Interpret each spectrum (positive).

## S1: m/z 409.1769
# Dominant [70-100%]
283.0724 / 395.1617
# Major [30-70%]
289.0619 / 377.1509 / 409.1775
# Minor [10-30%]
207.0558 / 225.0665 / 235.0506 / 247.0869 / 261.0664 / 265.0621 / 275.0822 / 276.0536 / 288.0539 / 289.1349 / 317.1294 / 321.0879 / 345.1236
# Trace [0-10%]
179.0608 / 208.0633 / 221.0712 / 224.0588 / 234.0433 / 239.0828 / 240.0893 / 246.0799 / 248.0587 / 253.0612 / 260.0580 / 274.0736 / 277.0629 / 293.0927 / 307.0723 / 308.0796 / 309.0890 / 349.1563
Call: Unknown. RT = 613 s

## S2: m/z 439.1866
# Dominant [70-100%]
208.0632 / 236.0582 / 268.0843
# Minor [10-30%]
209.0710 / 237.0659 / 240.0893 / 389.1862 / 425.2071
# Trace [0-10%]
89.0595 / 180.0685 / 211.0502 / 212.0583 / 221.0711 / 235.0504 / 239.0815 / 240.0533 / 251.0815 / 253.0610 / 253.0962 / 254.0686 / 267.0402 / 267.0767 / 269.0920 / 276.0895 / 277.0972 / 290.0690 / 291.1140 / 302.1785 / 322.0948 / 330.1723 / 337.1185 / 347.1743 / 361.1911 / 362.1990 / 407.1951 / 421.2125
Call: Ion C24H27N2O6+, likely [M+H]+ of C24H26N2O6; structure open. Confidence 0.92. RT = 616 s.
Peak assignments: 361.1911 = C23H25N2O2+; 337.1185 = C19H17N2O4+; 269.0920 = C15H13N2O3+; 268.0843 = C15H12N2O3+•; 267.0767 = C15H11N2O3+; 253.0610 = C14H9N2O3+; 251.0815 = C15H11N2O2+; 240.0893 = C14H12N2O2+•; 239.0815 = C14H11N2O2+; 237.0659 = C14H9N2O2+; 236.0582 = C14H8N2O2+•; 221.0711 = C14H9N2O+; 211.0502 = C12H7N2O2+; 209.0710 = C13H9N2O+; 208.0632 = C13H8N2O+•

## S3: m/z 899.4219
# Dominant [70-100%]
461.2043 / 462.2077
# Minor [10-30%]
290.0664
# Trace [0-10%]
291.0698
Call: Ion C50H60N4NaO10+, likely [2M+Na]+ of C25H30N2O5; structure open. Likely class: Diazanaphthalenes. Another ion of the same compound would help confirm this. Confidence 0.91. RT = 619 s.
Peak assignments: 290.0664 = C14H12NO6+

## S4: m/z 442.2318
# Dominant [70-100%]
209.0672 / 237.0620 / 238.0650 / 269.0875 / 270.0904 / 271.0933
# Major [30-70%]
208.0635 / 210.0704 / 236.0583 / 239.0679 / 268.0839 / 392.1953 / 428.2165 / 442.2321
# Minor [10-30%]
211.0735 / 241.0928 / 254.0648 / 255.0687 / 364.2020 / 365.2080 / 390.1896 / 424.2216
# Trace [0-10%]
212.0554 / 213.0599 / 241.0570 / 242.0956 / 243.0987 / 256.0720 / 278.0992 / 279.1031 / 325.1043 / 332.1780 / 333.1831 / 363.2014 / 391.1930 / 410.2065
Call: Unknown. RT = 619 s

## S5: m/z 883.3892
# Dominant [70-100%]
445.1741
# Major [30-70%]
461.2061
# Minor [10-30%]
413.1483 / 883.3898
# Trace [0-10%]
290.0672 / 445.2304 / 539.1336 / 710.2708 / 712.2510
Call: Unassigned. RT = 623 s

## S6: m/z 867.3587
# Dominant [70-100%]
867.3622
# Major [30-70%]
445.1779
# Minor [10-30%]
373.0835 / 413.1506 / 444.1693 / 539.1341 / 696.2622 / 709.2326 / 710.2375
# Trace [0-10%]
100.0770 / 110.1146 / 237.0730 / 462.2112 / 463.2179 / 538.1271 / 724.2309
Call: Ion C48H52N4NaO10+, likely [2M+Na]+ of C24H26N2O5; structure open. Likely class: Diazanaphthalenes. Another ion of the same compound would help confirm this. Confidence 0.91. RT = 627 s.
Peak assignments: 867.3622 = C48H52N4NaO10+ (precursor); 696.2622 = C46H36N2O5+•; 373.0835 = C24H14NaO3+; 237.0730 = C10H14NaO5+

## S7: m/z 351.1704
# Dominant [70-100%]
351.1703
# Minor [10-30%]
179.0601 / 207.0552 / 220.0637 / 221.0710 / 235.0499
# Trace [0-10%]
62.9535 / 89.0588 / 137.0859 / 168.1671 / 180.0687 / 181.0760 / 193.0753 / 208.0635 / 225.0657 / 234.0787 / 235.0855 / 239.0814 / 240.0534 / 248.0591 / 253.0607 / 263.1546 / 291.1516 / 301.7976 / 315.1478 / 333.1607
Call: Ion C21H23N2O3+, likely [M+H]+ of C21H22N2O3; structure open. Confidence 0.84. RT = 627 s.
Peak assignments: 351.1703 = C21H23N2O3+ (precursor); 333.1607 = C21H21N2O2+; 263.1546 = C18H19N2+; 253.0607 = C14H9N2O3+; 240.0534 = C13H8N2O3+•; 239.0814 = C14H11N2O2+; 234.0787 = C15H10N2O+•; 225.0657 = C13H9N2O2+; 221.0710 = C14H9N2O+; 220.0637 = C14H8N2O+•; 208.0635 = C13H8N2O+•; 207.0552 = C13H7N2O+; 193.0753 = C13H9N2+; 181.0760 = C12H9N2+; 180.0687 = C12H8N2+•; 179.0601 = C12H7N2+

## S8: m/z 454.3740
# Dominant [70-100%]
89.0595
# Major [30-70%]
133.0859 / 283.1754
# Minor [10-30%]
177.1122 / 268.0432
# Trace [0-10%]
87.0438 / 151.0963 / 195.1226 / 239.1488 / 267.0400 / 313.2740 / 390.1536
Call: Ion C23H52NO7+, likely [M+NH4]+ of C23H48O7; structure open. Confidence 0.97. RT = 629 s.
Possible structures for C23H48O7 [M+NH4]+ (probability): CCCCCCCCCCCOCCOCCOCCOCCOCCOCCO (13%); CCCCCCCCCC(C)OCCOCCOCCOCCOCCOCCO (in silico) (11%); CCCCCCC(CCCC)OCCOCCOCCOCCOCCOCCO (3%); CCCCCCCCC(CC)OCCOCCOCCOCCOCCOCCO (in silico) (3%); not listed (70%)
Peak assignments: 283.1754 = C12H27O7+; 239.1488 = C10H23O6+; 195.1226 = C8H19O5+; 177.1122 = C8H17O4+; 133.0859 = C6H13O3+; 89.0595 = C4H9O2+

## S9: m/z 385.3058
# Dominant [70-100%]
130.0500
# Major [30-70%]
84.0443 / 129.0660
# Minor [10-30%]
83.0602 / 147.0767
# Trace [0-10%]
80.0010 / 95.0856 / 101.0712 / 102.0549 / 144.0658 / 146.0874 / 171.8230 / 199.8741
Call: C21H40N2O4, seen as [M+H]+. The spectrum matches Gln-C16:0, CCCCCCCCCCCCCCCC(=O)NC(CCC(N)=O)C(=O)O (MSI level 2). Chain, branch and double-bond positions are not determined. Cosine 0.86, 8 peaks. RT = 630 s.
Peak assignments: 147.0767 = C5H11N2O3+; 130.0500 = C5H8NO3+; 129.0660 = C5H9N2O2+; 102.0549 = C4H8NO2+; 101.0712 = C4H9N2O+; 95.0856 = C7H11+; 84.0443 = C4H6NO+; 83.0602 = C4H7N2+

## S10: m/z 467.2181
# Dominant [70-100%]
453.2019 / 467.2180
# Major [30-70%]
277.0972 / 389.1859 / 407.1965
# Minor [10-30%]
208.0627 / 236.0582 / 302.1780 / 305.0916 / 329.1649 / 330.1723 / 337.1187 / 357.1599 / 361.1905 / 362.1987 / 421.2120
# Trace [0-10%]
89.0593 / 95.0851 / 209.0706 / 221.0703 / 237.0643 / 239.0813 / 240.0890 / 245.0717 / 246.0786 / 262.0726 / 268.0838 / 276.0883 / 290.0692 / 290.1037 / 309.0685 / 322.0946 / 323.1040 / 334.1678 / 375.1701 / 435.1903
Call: C26H31N2O6+ fits the precursor and fragments; [M+H]+ of C26H30N2O6. Structure not assigned. RT = 632 s.
Peak assignments: 467.2180 = C26H31N2O6+ (precursor); 453.2019 = C25H29N2O6+; 435.1903 = C25H27N2O5+; 421.2120 = C25H29N2O4+; 407.1965 = C24H27N2O4+; 389.1859 = C24H25N2O3+; 375.1701 = C23H23N2O3+; 362.1987 = C23H26N2O2+•; 361.1905 = C23H25N2O2+; 357.1599 = C23H21N2O2+; 337.1187 = C19H17N2O4+; 330.1723 = C22H22N2O+•; 329.1649 = C22H21N2O+; 305.0916 = C18H13N2O3+; 302.1780 = C21H22N2+•; 277.0972 = C17H13N2O2+; 245.0717 = C16H9N2O+; 236.0582 = C14H8N2O2+•; 221.0703 = C14H9N2O+; 209.0706 = C13H9N2O+; 208.0627 = C13H8N2O+•; 95.0851 = C7H11+

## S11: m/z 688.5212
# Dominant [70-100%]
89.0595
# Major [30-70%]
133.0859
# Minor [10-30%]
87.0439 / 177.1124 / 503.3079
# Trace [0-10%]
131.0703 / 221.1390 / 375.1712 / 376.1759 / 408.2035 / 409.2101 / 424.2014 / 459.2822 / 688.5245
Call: Ion C34H74NO12+, likely [M+NH4]+ of C34H70O12; structure open. Confidence 0.88. RT = 633 s.
Possible structures for C34H70O12 [M+NH4]+ (probability): CCCCCCCCCCCCOCCOCCOCCOCCOCCOCCOCCOCCOCCOCCOCCO (36%); CCCCCCCCCCC(C)OCCOCCOCCOCCOCCOCCOCCOCCOCCOCCOCCO (in silico) (4%); not listed (60%)
Peak assignments: 688.5245 = C34H74NO12+ (precursor); 177.1124 = C8H17O4+; 133.0859 = C6H13O3+; 89.0595 = C4H9O2+; 87.0439 = C4H7O2+

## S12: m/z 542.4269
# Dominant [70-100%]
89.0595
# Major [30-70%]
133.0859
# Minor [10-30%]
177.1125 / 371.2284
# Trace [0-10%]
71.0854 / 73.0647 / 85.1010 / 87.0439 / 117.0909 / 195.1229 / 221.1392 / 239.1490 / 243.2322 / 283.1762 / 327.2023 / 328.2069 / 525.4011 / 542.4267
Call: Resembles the [M+NH4]+ spectrum of Polidocanol (CCCCCCCCCCCCOCCOCCOCCOCCOCCOCCOCCOCCOCCO, m/z 600.4681); the precursor differs by -C3H6O. Ion C27H60NO9+, neutral C27H56O9. The formula is firmer than the structure. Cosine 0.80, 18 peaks. RT = 636 s.
Peak assignments: 542.4267 = C27H60NO9+ (precursor); 525.4011 = C27H57O9+; 371.2284 = C16H35O9+; 327.2023 = C14H31O8+; 243.2322 = C15H31O2+; 239.1490 = C10H23O6+; 221.1392 = C10H21O5+; 195.1229 = C8H19O5+; 177.1125 = C8H17O4+; 133.0859 = C6H13O3+; 117.0909 = C6H13O2+; 89.0595 = C4H9O2+; 87.0439 = C4H7O2+; 85.1010 = C6H13+; 73.0647 = C4H9O+; 71.0854 = C5H11+

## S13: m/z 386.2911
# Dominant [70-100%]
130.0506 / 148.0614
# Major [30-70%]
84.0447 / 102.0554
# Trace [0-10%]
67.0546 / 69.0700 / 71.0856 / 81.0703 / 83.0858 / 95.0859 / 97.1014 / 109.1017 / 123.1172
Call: N-Palmitoyl glutamic acid, CCCCCCCCCCCCCCCC(=O)NC(CCC(=O)O)C(=O)O or a close isomer (C21H39NO5, [M+H]+). Confidence 0.91. RT = 639 s.
Possible structures for C21H39NO5 [M+H]+ (probability): N-Palmitoyl glutamic acid, CCCCCCCCCCCCCCCC(=O)NC(CCC(=O)O)C(=O)O (91%); not listed (9%)
Peak assignments: 148.0614 = C5H10NO4+; 130.0506 = C5H8NO3+; 102.0554 = C4H8NO2+; 95.0859 = C7H11+; 84.0447 = C4H6NO+; 81.0703 = C6H9+

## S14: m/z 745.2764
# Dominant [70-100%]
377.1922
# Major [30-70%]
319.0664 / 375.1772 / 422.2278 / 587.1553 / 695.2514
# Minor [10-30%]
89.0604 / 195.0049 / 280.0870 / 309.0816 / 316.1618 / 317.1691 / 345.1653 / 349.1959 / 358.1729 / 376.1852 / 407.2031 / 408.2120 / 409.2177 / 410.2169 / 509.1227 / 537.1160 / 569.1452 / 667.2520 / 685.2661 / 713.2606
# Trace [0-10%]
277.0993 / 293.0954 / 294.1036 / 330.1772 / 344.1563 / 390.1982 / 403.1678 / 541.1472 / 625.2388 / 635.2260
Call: No confident match or formula. RT = 642 s

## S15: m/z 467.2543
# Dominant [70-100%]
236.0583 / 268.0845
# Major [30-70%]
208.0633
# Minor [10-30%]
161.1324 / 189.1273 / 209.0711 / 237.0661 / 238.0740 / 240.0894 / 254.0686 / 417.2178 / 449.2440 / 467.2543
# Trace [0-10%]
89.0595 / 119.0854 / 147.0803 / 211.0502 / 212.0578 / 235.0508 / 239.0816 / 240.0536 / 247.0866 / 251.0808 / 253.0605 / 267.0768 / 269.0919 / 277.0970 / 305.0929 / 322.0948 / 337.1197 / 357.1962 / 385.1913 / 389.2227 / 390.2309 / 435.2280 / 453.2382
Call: Ion C27H35N2O5+, likely [M+H]+ of C27H34N2O5; structure open. Confidence 0.99. RT = 653 s.
Possible structures for C27H34N2O5 [M+H]+ (probability): Streptophenazine K, COC(=O)c1cccc2nc3c(C(O)C(CCCCCCC(C)C)C(=O)OC)cccc3nc12 (10%); Streptophenazine J, CCC(C)CCCCCC(C(=O)OC)C(O)c1cccc2nc3c(C(=O)OC)cccc3nc12 (7%); not listed (83%)
Peak assignments: 467.2543 = C27H35N2O5+ (precursor); 453.2382 = C26H33N2O5+; 449.2440 = C27H33N2O4+; 435.2280 = C26H31N2O4+; 417.2178 = C26H29N2O3+; 389.2227 = C25H29N2O2+; 385.1913 = C25H25N2O2+; 357.1962 = C24H25N2O+; 269.0919 = C15H13N2O3+; 268.0845 = C15H12N2O3+•; 267.0768 = C15H11N2O3+; 254.0686 = C14H10N2O3+•; 253.0605 = C14H9N2O3+; 240.0894 = C14H12N2O2+•; 238.0740 = C14H10N2O2+•; 237.0661 = C14H9N2O2+; 236.0583 = C14H8N2O2+•; 209.0711 = C13H9N2O+; 208.0633 = C13H8N2O+•; 189.1273 = C13H17O+; 161.1324 = C12H17+; 119.0854 = C9H11+

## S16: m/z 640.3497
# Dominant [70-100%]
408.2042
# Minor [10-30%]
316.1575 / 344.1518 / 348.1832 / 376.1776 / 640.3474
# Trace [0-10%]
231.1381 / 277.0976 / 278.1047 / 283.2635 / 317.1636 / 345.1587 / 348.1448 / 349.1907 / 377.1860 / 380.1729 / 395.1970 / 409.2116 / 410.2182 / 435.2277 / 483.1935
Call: No confident match or formula. RT = 655 s

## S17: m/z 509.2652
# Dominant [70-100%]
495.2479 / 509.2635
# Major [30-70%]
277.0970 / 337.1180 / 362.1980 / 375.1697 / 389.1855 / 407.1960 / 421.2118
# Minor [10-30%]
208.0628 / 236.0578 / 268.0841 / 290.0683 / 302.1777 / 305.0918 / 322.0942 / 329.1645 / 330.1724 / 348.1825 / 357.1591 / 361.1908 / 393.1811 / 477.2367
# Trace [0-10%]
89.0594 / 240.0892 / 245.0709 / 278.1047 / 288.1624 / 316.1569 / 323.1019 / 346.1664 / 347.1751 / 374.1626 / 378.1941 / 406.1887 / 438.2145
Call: Ion C29H37N2O6+, likely [M+H]+ of C29H36N2O6; structure open. Confidence 0.94. RT = 658 s.
Peak assignments: 509.2635 = C29H37N2O6+ (precursor); 495.2479 = C28H35N2O6+; 477.2367 = C28H33N2O5+; 421.2118 = C25H29N2O4+; 407.1960 = C24H27N2O4+; 393.1811 = C23H25N2O4+; 389.1855 = C24H25N2O3+; 375.1697 = C23H23N2O3+; 362.1980 = C23H26N2O2+•; 361.1908 = C23H25N2O2+; 348.1825 = C22H24N2O2+•; 347.1751 = C22H23N2O2+; 337.1180 = C19H17N2O4+; 330.1724 = C22H22N2O+•; 329.1645 = C22H21N2O+; 323.1019 = C18H15N2O4+; 322.0942 = C18H14N2O4+•; 305.0918 = C18H13N2O3+; 302.1777 = C21H22N2+•; 290.0683 = C17H10N2O3+•; 277.0970 = C17H13N2O2+; 268.0841 = C15H12N2O3+•; 245.0709 = C16H9N2O+; 236.0578 = C14H8N2O2+•; 208.0628 = C13H8N2O+•

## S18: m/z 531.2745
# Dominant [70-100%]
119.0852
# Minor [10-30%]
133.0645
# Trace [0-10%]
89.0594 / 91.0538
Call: Unknown. RT = 660 s

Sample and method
Sample origin: Amycolatopsis japonicum
MS platform: Orbitrap ID-X
Study design: Spatial metabolomics of Amycolatopsis japonicum on agar plates interacting with different soil bacterial strains. The design compares a strain with a deletion of the EDDS biosynthesis gene with a strain of Sp44 as interaction partners, sampled at several positions on the plate.
Preparation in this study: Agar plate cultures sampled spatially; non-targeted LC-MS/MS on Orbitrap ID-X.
Setting: agar plate
Genotype: EDDS gene deletion mutant
Dataset: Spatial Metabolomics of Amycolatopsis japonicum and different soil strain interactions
